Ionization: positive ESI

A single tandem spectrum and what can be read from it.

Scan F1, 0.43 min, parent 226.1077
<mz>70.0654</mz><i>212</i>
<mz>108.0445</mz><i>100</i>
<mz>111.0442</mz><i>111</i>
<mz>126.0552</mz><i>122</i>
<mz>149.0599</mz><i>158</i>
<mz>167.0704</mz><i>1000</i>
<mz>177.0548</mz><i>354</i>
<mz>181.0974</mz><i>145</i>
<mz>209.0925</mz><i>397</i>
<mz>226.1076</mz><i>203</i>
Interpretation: C11H16NO4+; most likely C11H15NO4 as [M+H]+. No structure assigned. (p = 0.91).
Peak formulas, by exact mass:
226.1076 C11H16NO4+ (precursor)
177.0548 C10H9O3+ loss of CH7NO
167.0704 C9H11O3+ loss of C2H5NO
149.0599 C9H9O2+ loss of C2H7NO2
126.0552 C6H8NO2+
111.0442 C6H7O2+
108.0445 C6H6NO+
70.0654 C4H8N+
